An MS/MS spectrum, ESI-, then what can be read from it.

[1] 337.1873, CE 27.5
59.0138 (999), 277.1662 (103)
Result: Composition C15H29O8-; not identified further.
Possible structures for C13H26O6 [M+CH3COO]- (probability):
- CCCCCCCOC1OC(CO)C(O)C(O)C1O (0.11)
- 2-(1,2-dihydroxyethyl)-5-heptoxyoxolane-3,4-diol, CCCCCCCOC1OC(C(O)CO)C(O)C1O (0.03)
- not listed (0.86)

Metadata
Source given for the study: Coptis chinensis
MS platform: Q Exactive
Study: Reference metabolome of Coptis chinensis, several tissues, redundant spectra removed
